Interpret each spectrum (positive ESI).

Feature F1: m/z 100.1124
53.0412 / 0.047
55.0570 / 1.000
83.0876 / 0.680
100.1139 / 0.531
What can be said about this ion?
No annotation. tR 2.5 min.

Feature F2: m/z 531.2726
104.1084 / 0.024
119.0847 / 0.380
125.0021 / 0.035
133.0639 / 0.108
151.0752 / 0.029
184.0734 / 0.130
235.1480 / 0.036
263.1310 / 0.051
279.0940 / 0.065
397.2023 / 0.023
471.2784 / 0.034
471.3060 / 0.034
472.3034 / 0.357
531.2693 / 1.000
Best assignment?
Unknown. tR 2.6 min.

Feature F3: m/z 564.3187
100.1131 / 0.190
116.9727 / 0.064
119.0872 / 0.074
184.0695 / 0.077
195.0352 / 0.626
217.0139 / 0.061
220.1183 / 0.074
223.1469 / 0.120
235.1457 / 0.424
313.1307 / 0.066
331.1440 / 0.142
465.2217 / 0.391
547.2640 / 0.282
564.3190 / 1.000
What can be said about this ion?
Unassigned. tR 2.0 min.

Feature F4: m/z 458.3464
89.0605 / 0.057
121.0650 / 0.099 <C8H9O+>
133.0862 / 0.097
165.0907 / 0.114 <C10H13O2+>
177.1125 / 0.032
209.1169 / 0.068 <C12H17O3+>
247.2050 / 0.084 <C17H27O+>
291.2312 / 0.097
315.1802 / 0.636 <C16H27O6+ (C9H21N lost)>
441.3207 / 1.000 <C25H45O6+ (NH3 lost)>
458.3466 / 0.913 <C25H48NO6+ precursor>
What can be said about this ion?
Ion C25H48NO6+, likely [M+NH4]+ of C25H44O6; structure open. Likely class: Benzene and substituted derivatives. tR 1.5 min.
Structure candidates for C25H44O6 [M+NH4]+, most likely first: 0.50 CCCCCCC(C)(C)c1ccc(OCCOCCOCCOCCOCCO)cc1; 0.06 CCCCCCCCCc1ccc(OCCOCCOCCOCCOCCO)cc1; 0.04 CCC(C)CCC(CC)c1ccc(OCCOCCOCCOCCOCCO)cc1; 0.04 CCCCCC(C)(CC)c1ccc(OCCOCCOCCOCCOCCO)cc1; 0.36 other

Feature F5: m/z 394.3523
89.0609 / 0.188
133.0864 / 0.218
151.0972 / 0.045 <C6H15O4+>
177.1127 / 0.075
195.1233 / 1.000 <C8H19O5+ (C13H29N lost)>
377.3257 / 0.572 <C21H45O5+ (NH3 lost)>
394.3518 / 0.335 <C21H48NO5+ precursor>
What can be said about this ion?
Ion C21H48NO5+, likely [M+NH4]+ of C21H44O5; structure open. tR 2.2 min.
Structure candidates for C21H44O5 [M+NH4]+, most likely first: 0.26 2-[2-[2-(2-tridecoxyethoxy)ethoxy]ethoxy]ethanol, CCCCCCCCCCCCCOCCOCCOCCOCCO; 0.03 2-[2-[2-[2-(11-methyldodecoxy)ethoxy]ethoxy]ethoxy]ethanol, CC(C)CCCCCCCCCCOCCOCCOCCOCCO; 0.71 other

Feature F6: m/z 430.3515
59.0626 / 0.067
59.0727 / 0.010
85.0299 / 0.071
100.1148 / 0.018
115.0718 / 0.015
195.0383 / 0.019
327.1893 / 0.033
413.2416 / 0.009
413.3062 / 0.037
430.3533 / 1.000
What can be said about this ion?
Unassigned. tR 1.4 min.

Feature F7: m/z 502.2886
120.9646 / 0.023
164.0087 / 0.028 <C2H8NNaO4P+>
339.2886 / 0.152
361.2711 / 0.019 <C21H38NaO3+ (C2H8NO4P lost)>
379.2871 / 0.032
441.2352 / 0.088 <C21H39NaO6P+ (C2H7NO lost)>
443.2746 / 0.015
459.2453 / 0.487
485.3425 / 0.018
502.2869 / 1.000 <C23H46NNaO7P+ precursor>
Best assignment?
C23H46NO7P, seen as [M+Na]+: LPE 18:1. Double-bond position and branching are not determined. tR 1.9 min.

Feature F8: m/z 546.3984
89.0609 / 0.033
121.0647 / 0.028 <C8H9O+>
133.0850 / 0.068
165.0899 / 0.031
177.1120 / 0.040
184.0733 / 0.029
209.1158 / 0.023
247.2046 / 0.053 <C17H27O+>
291.2302 / 0.122 <C19H31O2+>
335.2553 / 0.036
403.2304 / 0.121 <C20H35O8+ (C9H21N lost)>
529.3719 / 0.520 <C29H53O8+ (NH3 lost)>
546.3978 / 1.000 <C29H56NO8+ precursor>
Annotation?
Ion C29H56NO8+, likely [M+NH4]+ of C29H52O8; structure open. tR 1.6 min.
Structure candidates for C29H52O8 [M+NH4]+, most likely first: 0.31 CCCCCCC(C)(C)c1ccc(OCCOCCOCCOCCOCCOCCOCCO)cc1; 0.15 CCCCCCCCCc1ccc(OCCOCCOCCOCCOCCOCCOCCO)cc1; 0.05 CCC(C)CCC(CC)c1ccc(OCCOCCOCCOCCOCCOCCOCCO)cc1; 0.04 CC(C)CCCCCCc1ccc(OCCOCCOCCOCCOCCOCCOCCO)cc1; 0.45 other

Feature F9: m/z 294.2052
57.0722 / 0.042
116.9680 / 0.083
133.1009 / 0.044 <C10H13+ (C7H15NO3 lost)>
146.0721 / 0.045
161.0957 / 1.000 <C11H13O+ (C6H15NO2 lost)>
175.1116 / 0.051 <C12H15O+ (C5H13NO2 lost)>
179.1066 / 0.042 <C11H15O2+ (C6H13NO lost)>
195.0351 / 0.199
203.1059 / 0.427
221.1169 / 0.543 <C13H17O3+ (C4H11N lost)>
235.1694 / 0.083 <C15H23O2+ (C2H5NO lost)>
238.1434 / 0.051 <C13H20NO3+ (C4H8 lost)>
277.1788 / 0.351 <C17H25O3+ (NH3 lost)>
294.2058 / 0.090 <C17H28NO3+ precursor>
Which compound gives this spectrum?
The ion is C17H28NO3+. tR 1.1 min.

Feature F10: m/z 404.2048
93.0712 / 0.049
105.0704 / 0.453 <C8H9+>
121.0649 / 0.321 <C8H9O+>
129.0545 / 0.051 <C6H9O3+>
147.0650 / 0.081 <C6H11O4+>
267.1225 / 0.201 <C14H19O5+ (C8H11NO lost)>
281.1009 / 0.035
387.1789 / 1.000 <C22H27O6+ (NH3 lost)>
404.2050 / 0.188 <C22H30NO6+ precursor>
Which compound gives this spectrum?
Ion C22H30NO6+, likely [M+NH4]+ of C22H26O6; structure open. tR 0.5 min.
Structure candidates for C22H26O6 [M+NH4]+, most likely first: 0.47 Cc1ccc(C2OC3COC(c4ccc(C)cc4)OC3C(C(O)CO)O2)cc1; 0.06 Cc1cccc(C2OC3COC(c4cccc(C)c4)OC3C(C(O)CO)O2)c1; 0.05 Cc1ccccc1C1OC2COC(c3ccccc3C)OC2C(C(O)CO)O1; 0.04 Cc1ccc(C2OCC(C3OC(c4ccc(C)cc4)OC3C(O)CO)O2)cc1; 0.38 other

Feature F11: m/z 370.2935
71.0863 / 0.054 <C5H11+>
85.1014 / 0.036
89.0607 / 0.033
121.0648 / 0.194 <C8H9O+>
133.0858 / 0.051
165.0908 / 0.177 <C10H13O2+>
227.1268 / 1.000 <C12H19O4+ (C9H21N lost)>
353.2689 / 0.195 <C21H37O4+ (NH3 lost)>
370.2953 / 0.566 <C21H40NO4+ precursor>
Which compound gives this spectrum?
Ion C21H40NO4+, likely [M+NH4]+ of C21H36O4; structure open. tR 1.7 min.
Structure candidates for C21H36O4 [M+NH4]+, most likely first: 0.43 CCCCCCC(C)(C)c1ccc(OCCOCCOCCO)cc1; 0.03 2-[2-[2-(4-nonylphenoxy)ethoxy]ethoxy]ethanol, CCCCCCCCCc1ccc(OCCOCCOCCO)cc1; 0.54 other

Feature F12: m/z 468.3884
89.0609 / 0.141
133.0859 / 0.216
177.1121 / 0.120
239.1481 / 0.033
283.1755 / 0.912 <C12H27O7+ (C12H27N lost)>
451.3625 / 0.313 <C24H51O7+ (NH3 lost)>
468.3889 / 1.000 <C24H54NO7+ precursor>
Which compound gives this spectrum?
Ion C24H54NO7+, likely [M+NH4]+ of C24H50O7; structure open. tR 1.8 min.
Structure candidates for C24H50O7 [M+NH4]+, most likely first: 0.45 Hexaethylene glycol monododecyl ether, CCCCCCCCCCCCOCCOCCOCCOCCOCCOCCO; 0.04 CCCCCCCCCCC(C)OCCOCCOCCOCCOCCOCCO (in silico); 0.03 CCCCCCCC(CCCC)OCCOCCOCCOCCOCCOCCO; 0.48 other

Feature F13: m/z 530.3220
341.3092 / 0.038
367.2886 / 0.081
389.3028 / 1.000 <C25H41O3+ (C2H8NO4P lost)>
487.2437 / 0.096
512.3183 / 0.035
513.3036 / 0.032
530.3175 / 0.605
Best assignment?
Lipid: LPE 22:4 (C27H48NO7P, [M+H]+). The chain is known only by its carbons and double bonds. tR 1.9 min.

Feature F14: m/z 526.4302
89.0609 / 0.086
133.0868 / 0.166
177.1123 / 0.077
221.1389 / 0.024
223.0523 / 0.026
239.1486 / 0.019
283.1747 / 0.024
327.2023 / 0.605 <C14H31O8+ (C13H29N lost)>
397.0606 / 0.023
453.1222 / 0.065
509.1847 / 0.167
509.4051 / 0.119 <C27H57O8+ (NH3 lost)>
526.4307 / 1.000 <C27H60NO8+ precursor>
Annotation?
Ion C27H60NO8+, likely [M+NH4]+ of C27H56O8; structure open. Likely class: Organooxygen compounds. tR 2.1 min.

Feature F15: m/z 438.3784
89.0611 / 0.184
133.0860 / 0.256
151.0967 / 0.030
177.1118 / 0.067
195.1225 / 0.043 <C8H19O5+>
239.1490 / 1.000 <C10H23O6+ (C13H29N lost)>
266.2853 / 0.064
284.2956 / 0.030
420.2869 / 0.035
421.3526 / 0.440 <C23H49O6+ (NH3 lost)>
438.3783 / 0.625 <C23H52NO6+ precursor>
Best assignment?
Ion C23H52NO6+, likely [M+NH4]+ of C23H48O6; structure open. Likely class: Organooxygen compounds. tR 2.2 min.
Structure candidates for C23H48O6 [M+NH4]+, most likely first: 0.20 2-[2-[2-[2-(2-tridecoxyethoxy)ethoxy]ethoxy]ethoxy]ethanol, CCCCCCCCCCCCCOCCOCCOCCOCCOCCO; 0.08 CCCCCCCCCCCC(C)OCCOCCOCCOCCOCCO (in silico); 0.03 CC(C)CC(C)CCCC(C)CCOCCOCCOCCOCCOCCO; 0.69 other

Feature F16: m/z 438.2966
155.0107 / 0.025 <C3H8O5P+>
266.2843 / 0.475 <C18H36N+ (C3H9O6P lost)>
284.2946 / 0.221 <C18H38NO+ (C3H7O5P lost)>
364.2600 / 0.053 <C18H39NO4P+ (C3H6O2 lost)>
395.2552 / 0.020
420.2865 / 0.203 <C21H43NO5P+ (H2O lost)>
438.2973 / 1.000 <C21H45NO6P+ precursor>
Identity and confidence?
LPE O-16:1, C21H44NO6P, [M+H]+ (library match). Double-bond position and branching are not determined. tR 2.0 min.

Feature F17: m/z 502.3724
89.0605 / 0.053
121.0651 / 0.055 <C8H9O+>
133.0858 / 0.089
165.0904 / 0.063 <C10H13O2+>
177.1117 / 0.046
209.1159 / 0.040
247.2058 / 0.075 <C17H27O+>
291.2316 / 0.121
335.2602 / 0.033
359.2055 / 0.298 <C18H31O7+ (C9H21N lost)>
485.3471 / 0.754 <C27H49O7+ (NH3 lost)>
502.3735 / 1.000 <C27H52NO7+ precursor>
Best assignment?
Ion C27H52NO7+, likely [M+NH4]+ of C27H48O7; structure open. Likely class: Benzene and substituted derivatives. tR 1.6 min.
Structure candidates for C27H48O7 [M+NH4]+, most likely first: 0.13 CCCCCCC(C)(C)c1ccc(OCCOCCOCCOCCOCCOCCO)cc1; 0.12 CCCCCCCCCc1ccc(OCCOCCOCCOCCOCCOCCO)cc1; 0.75 other

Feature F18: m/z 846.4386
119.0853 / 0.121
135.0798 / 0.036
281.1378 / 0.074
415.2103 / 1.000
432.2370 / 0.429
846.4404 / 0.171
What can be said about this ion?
Unassigned. tR 0.6 min.

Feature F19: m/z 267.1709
80.9732 / 0.046 <H2O3P+ (C12H26O lost)>
98.9847 / 1.000 <H4O4P+ (C12H24 lost)>
155.0457 / 0.182
211.1099 / 0.210 <C8H20O4P+ (C4H8 lost)>
267.1717 / 0.259 <C12H28O4P+ precursor>
What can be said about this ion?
C12H27O4P, seen as [M+H]+; assigned to Tributyl phosphate, CCCCOP(=O)(OCCCC)OCCCC. Likely class: Organic phosphoric acids and derivatives. tR 1.2 min.
Structure candidates for C12H27O4P [M+H]+, most likely first: 0.92 Tributyl phosphate, CCCCOP(=O)(OCCCC)OCCCC; 0.08 other

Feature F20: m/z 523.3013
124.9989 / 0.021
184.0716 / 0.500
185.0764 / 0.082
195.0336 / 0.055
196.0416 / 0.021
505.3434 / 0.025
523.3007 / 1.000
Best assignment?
Not annotated. tR 1.6 min.

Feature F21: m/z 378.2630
55.0555 / 0.031
83.0864 / 0.127 <C6H11+>
100.1128 / 1.000 <C6H14N+>
201.0470 / 0.035
256.9641 / 0.138
257.9622 / 0.044
279.0925 / 0.338
325.2672 / 0.125
343.2843 / 0.031
361.2588 / 0.032
378.2614 / 0.370 <C22H36NO4+ precursor>
Annotation?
Ion C22H36NO4+, likely [M+H]+ of C22H35NO4; structure open. Likely class: Benzene and substituted derivatives. tR 1.2 min.

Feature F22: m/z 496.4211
89.0603 / 0.119
133.0848 / 0.167
177.1117 / 0.097
195.1215 / 0.023
283.1755 / 0.736 <C12H27O7+>
479.3908 / 0.248
496.4196 / 1.000 <C26H58NO7+ precursor>
What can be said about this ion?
Ion C26H58NO7+, likely [M+NH4]+ of C26H54O7; structure open. tR 2.6 min.
Structure candidates for C26H54O7 [M+NH4]+, most likely first: 0.30 3,6,9,12,15,18-Hexaoxadotriacontan-1-ol, CCCCCCCCCCCCCCOCCOCCOCCOCCOCCOCCO; 0.07 CCCCCCCCCCCCC(C)OCCOCCOCCOCCOCCOCCO (in silico); 0.63 other

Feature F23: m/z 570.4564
89.0608 / 0.060 <C4H9O2+>
133.0859 / 0.119 <C6H13O3+>
177.1118 / 0.075 <C8H17O4+>
221.1376 / 0.017
283.1758 / 0.014
327.2015 / 0.022 <C14H31O8+>
371.2274 / 0.457 <C16H35O9+ (C13H29N lost)>
512.3609 / 0.027
553.4295 / 0.074 <C29H61O9+ (NH3 lost)>
570.4556 / 1.000 <C29H64NO9+ precursor>
Identity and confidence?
Ion C29H64NO9+, likely [M+NH4]+ of C29H60O9; structure open. Likely class: Organooxygen compounds. tR 2.1 min.
Structure candidates for C29H60O9 [M+NH4]+, most likely first: 0.23 CCCCCCCCCCCC(C)OCCOCCOCCOCCOCCOCCOCCOCCO; 0.06 CCCCCCCCCCCCCOCCOCCOCCOCCOCCOCCOCCOCCO; 0.03 CCCCCCC(CCCCCC)OCCOCCOCCOCCOCCOCCOCCOCCO (in silico); 0.68 other

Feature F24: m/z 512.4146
89.0601 / 0.080 <C4H9O2+>
133.0860 / 0.158 <C6H13O3+>
177.1117 / 0.072 <C8H17O4+>
221.1375 / 0.023
327.2012 / 0.624 <C14H31O8+ (C12H27N lost)>
495.3884 / 0.111 <C26H55O8+ (NH3 lost)>
512.4152 / 1.000 <C26H58NO8+ precursor>
Which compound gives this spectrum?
Ion C26H58NO8+, likely [M+NH4]+ of C26H54O8; structure open. Likely class: Organooxygen compounds. tR 1.7 min.
Structure candidates for C26H54O8 [M+NH4]+, most likely first: 0.18 Dodecylheptaglycol, CCCCCCCCCCCCOCCOCCOCCOCCOCCOCCOCCO; 0.07 CCCCCCCCCCC(C)OCCOCCOCCOCCOCCOCCOCCO (in silico); 0.06 CCCCCCCC(CCCC)OCCOCCOCCOCCOCCOCCOCCO; 0.69 other

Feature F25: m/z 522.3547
86.0975 / 0.018 <C5H12N+>
104.1077 / 0.090 <C5H14NO+>
124.9996 / 0.027 <C2H6O4P+>
184.0732 / 0.432 <C5H15NO4P+>
339.2903 / 0.024 <C21H39O3+ (C5H14NO4P lost)>
504.3440 / 0.162 <C26H51NO6P+ (H2O lost)>
522.3519 / 1.000 <C26H53NO7P+ precursor>
What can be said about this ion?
LPC 18:1, C26H52NO7P, [M+H]+; lysophosphatidylcholine by its class-specific fragments. The chain is known only by its carbons and double bonds. tR 1.9 min.

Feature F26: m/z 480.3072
308.2939 / 0.045 <C20H38NO+ (C3H9O6P lost)>
339.2887 / 1.000 <C21H39O3+ (C2H8NO4P lost)>
462.2972 / 0.121 <C23H45NO6P+ (H2O lost)>
480.3064 / 0.506 <C23H47NO7P+ precursor>
What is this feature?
LPE 18:1, C23H46NO7P, [M+H]+; lysophosphatidylethanolamine by its class-specific fragments. tR 1.9 min.

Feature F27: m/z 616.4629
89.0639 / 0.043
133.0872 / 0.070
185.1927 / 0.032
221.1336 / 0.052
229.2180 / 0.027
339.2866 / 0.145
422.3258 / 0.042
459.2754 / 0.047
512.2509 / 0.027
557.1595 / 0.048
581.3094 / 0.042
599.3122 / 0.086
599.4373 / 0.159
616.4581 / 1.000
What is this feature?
Unknown. tR 1.1 min.

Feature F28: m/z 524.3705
86.0978 / 0.018
104.1079 / 0.093 <C5H14NO+>
124.9994 / 0.027 <C2H6O4P+>
184.0734 / 0.423 <C5H15NO4P+>
258.1096 / 0.013
341.3034 / 0.030 <C21H41O3+ (C5H14NO4P lost)>
506.3593 / 0.180 <C26H53NO6P+ (H2O lost)>
522.6932 / 0.016
524.3685 / 1.000 <C26H55NO7P+ precursor>
Best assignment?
Fragments are those of a lysophosphatidylcholine. Mass fits LPC 18:0, C26H54NO7P, as [M+H]+. tR 2.5 min.

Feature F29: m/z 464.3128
155.0102 / 0.032 <C3H8O5P+>
173.0213 / 0.025
292.3002 / 0.730 <C20H38N+ (C3H9O6P lost)>
310.3107 / 0.474 <C20H40NO+ (C3H7O5P lost)>
390.2766 / 0.125 <C20H41NO4P+ (C3H6O2 lost)>
446.3022 / 0.387 <C23H45NO5P+ (H2O lost)>
464.3117 / 1.000 <C23H47NO6P+ precursor>
Identity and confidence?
Lipid LPE O-18:2 (C23H46NO6P, [M+H]+); chains and positions are not fixed. tR 2.2 min.

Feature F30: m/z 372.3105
81.0706 / 0.104 <C6H9+>
95.0857 / 0.117 <C7H11+>
109.1017 / 0.105 <C8H13+>
121.1007 / 0.073 <C9H13+>
135.1171 / 0.081 <C10H15+>
163.1479 / 0.078 <C12H19+>
245.2246 / 0.528
263.2365 / 1.000 <C18H31O+ (C3H11NO3 lost)>
283.2616 / 0.256 <C18H35O2+ (C3H7NO2 lost)>
312.3213 / 0.109
337.2714 / 0.676
355.1089 / 0.180
355.2836 / 0.420 <C21H39O4+ (NH3 lost)>
372.3084 / 0.480 <C21H42NO4+ precursor>
Best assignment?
Lipid MG 18:2 (C21H38O4, [M+NH4]+); chains and positions are not fixed. tR 2.4 min.

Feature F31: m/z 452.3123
89.0613 / 0.020
133.0875 / 0.014
151.1039 / 0.011
239.1488 / 0.085
258.2799 / 0.030 <C16H36NO+ (C6H11O5P lost)>
280.2988 / 0.302 <C19H38N+ (C3H9O6P lost)>
298.3102 / 0.151 <C19H40NO+ (C3H7O5P lost)>
378.2758 / 0.026 <C19H41NO4P+ (C3H6O2 lost)>
392.1822 / 0.012
393.3054 / 0.015
434.3067 / 0.114
435.2951 / 0.027
435.3690 / 0.051
452.3130 / 1.000 <C22H47NO6P+ precursor>
What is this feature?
Lipid LPE O-17:1 (C22H46NO6P, [M+H]+); chains and positions are not fixed. tR 2.4 min.

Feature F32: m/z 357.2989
55.0585 / 0.045
69.0725 / 0.038
83.0867 / 0.069 <C6H11+>
93.0739 / 0.067
121.0993 / 0.082
135.1158 / 0.061
149.1320 / 0.097 <C11H17+>
165.1553 / 0.045
247.2434 / 0.300 <C18H31+ (C3H10O4 lost)>
265.2554 / 0.585
283.2652 / 0.117 <C18H35O2+ (C3H6O2 lost)>
321.2816 / 0.031
339.2892 / 0.579 <C21H39O3+ (H2O lost)>
357.2936 / 1.000
Best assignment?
C21H40O4, seen as [M+H]+: MG 18:1. tR 1.3 min.

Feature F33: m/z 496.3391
86.0976 / 0.016 <C5H12N+>
104.1076 / 0.071 <C5H14NO+>
124.9997 / 0.020 <C2H6O4P+>
184.0727 / 0.333 <C5H15NO4P+>
313.2738 / 0.022 <C19H37O3+ (C5H14NO4P lost)>
478.3271 / 0.121 <C24H49NO6P+ (H2O lost)>
494.7464 / 0.010
496.3377 / 1.000 <C24H51NO7P+ precursor>
Which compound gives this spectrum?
Level 3: LPC 16:0 | C24H50NO7P | [M+H]+. Branching and the place of the chain on the backbone are not determined. tR 1.8 min.

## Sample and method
Source: Mus musculus
Method: QTOF positive mode
Treatment: control diet
Material: sciatic nerve
Strain: BTBR
Genotype: wild type
Time: 36 weeks of age
Title: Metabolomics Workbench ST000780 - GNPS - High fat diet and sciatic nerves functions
